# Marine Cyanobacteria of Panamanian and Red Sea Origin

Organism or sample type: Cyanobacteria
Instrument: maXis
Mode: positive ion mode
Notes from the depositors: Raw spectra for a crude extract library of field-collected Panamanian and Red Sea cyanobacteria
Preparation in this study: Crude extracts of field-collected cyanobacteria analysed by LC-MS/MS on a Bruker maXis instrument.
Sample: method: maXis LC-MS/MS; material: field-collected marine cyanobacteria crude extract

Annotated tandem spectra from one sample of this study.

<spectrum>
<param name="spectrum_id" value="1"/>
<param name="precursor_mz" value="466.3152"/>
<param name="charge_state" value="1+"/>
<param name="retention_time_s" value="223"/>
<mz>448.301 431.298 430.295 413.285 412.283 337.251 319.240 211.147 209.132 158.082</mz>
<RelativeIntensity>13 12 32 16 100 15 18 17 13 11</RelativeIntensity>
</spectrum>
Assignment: glycocholic acid, CC(CCC(=O)NCC(=O)O)C1CCC2C3C(O)CC4CC(O)CCC4(C)C3CC(O)C12C or a close isomer (C26H43NO6, [M+H]+).
Possible structures for C26H43NO6 [M+H]+ (probability): glycocholic acid, CC(CCC(=O)NCC(=O)O)C1CCC2C3C(O)CC4CC(O)CCC4(C)C3CC(O)C12C 0.48 | CC(CCC(=O)NCC(=O)O)C1CCC2C3(O)CCC4CC(O)CCC4(C)C3CC(O)C12C 0.11 | other 0.41
Peak formulas, by exact mass: 158.082 C7H12NO3+ | 209.132 C16H17+ | 211.147 C16H19+ | 319.240 C24H31+ | 337.251 C24H33O+ | 412.283 C26H38NO3+ | 430.295 C26H40NO4+ | 448.301 C26H42NO5+

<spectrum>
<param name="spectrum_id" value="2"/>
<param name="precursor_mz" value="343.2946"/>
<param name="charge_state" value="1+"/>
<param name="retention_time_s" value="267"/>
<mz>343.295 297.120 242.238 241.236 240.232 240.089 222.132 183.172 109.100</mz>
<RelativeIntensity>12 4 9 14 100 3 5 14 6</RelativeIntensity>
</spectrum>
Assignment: Composition C19H39N2O3+; not identified further.
Peak formulas, by exact mass: 109.100 C8H13+ | 240.232 C15H30NO+ | 343.295 C19H39N2O3+ (precursor)

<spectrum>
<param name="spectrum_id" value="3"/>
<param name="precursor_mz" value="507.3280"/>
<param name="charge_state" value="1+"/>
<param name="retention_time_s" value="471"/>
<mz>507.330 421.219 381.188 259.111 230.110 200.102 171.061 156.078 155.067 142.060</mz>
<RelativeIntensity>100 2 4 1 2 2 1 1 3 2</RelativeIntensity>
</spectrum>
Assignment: Composition C29H47O7+; not identified further.
Possible structures for C29H46O7 [M+H]+ (probability): CCCCCCCC(=O)OC1CCC2(C)OC2C(O)C2=C(C)C(=O)OC2(OC)CC(C)=CCCC1C 0.34 | other 0.66
Peak formulas, by exact mass: 259.111 C19H15O+ | 381.188 C20H29O7+ | 421.219 C23H33O7+ | 507.330 C29H47O7+ (precursor)

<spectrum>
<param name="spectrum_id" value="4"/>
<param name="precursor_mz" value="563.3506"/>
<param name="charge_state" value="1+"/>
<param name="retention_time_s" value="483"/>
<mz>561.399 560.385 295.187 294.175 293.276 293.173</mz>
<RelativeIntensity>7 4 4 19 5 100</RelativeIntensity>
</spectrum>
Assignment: Composition C30H52NaO8+; not identified further.

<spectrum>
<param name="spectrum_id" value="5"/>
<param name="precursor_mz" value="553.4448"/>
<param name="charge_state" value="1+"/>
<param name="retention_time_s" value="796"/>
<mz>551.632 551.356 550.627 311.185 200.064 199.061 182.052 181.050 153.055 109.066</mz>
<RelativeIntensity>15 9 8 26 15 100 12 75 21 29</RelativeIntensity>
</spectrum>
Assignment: C33H61O6+; most likely C33H60O6 as [M+H]+. No structure assigned.
Possible structures for C33H60O6 [M+H]+ (probability): tris(2-ethylhexyl) cyclohexane-1,2,4-tricarboxylate, CCCCC(CC)COC(=O)C1CCC(C(=O)OCC(CC)CCCC)C(C(=O)OCC(CC)CCCC)C1 0.18 | tris(2-ethylhexyl) cyclohexane-1,2,3-tricarboxylate, CCCCC(CC)COC(=O)C1CCCC(C(=O)OCC(CC)CCCC)C1C(=O)OCC(CC)CCCC 0.13 | trioctyl cyclohexane-1,3,5-tricarboxylate, CCCCCCCCOC(=O)C1CC(C(=O)OCCCCCCCC)CC(C(=O)OCCCCCCCC)C1 0.06 | tris(2-ethylhexyl) cyclohexane-1,3,5-tricarboxylate, CCCCC(CC)COC(=O)C1CC(C(=O)OCC(CC)CCCC)CC(C(=O)OCC(CC)CCCC)C1 0.04 | tris(6-methylheptyl) cyclohexane-1,3,5-tricarboxylate, CC(C)CCCCCOC(=O)C1CC(C(=O)OCCCCCC(C)C)CC(C(=O)OCCCCCC(C)C)C1 0.03 | other 0.56
Peak formulas, by exact mass: 109.066 C7H9O+ | 153.055 C8H9O3+ | 181.050 C9H9O4+ | 199.061 C9H11O5+ | 311.185 C17H27O5+
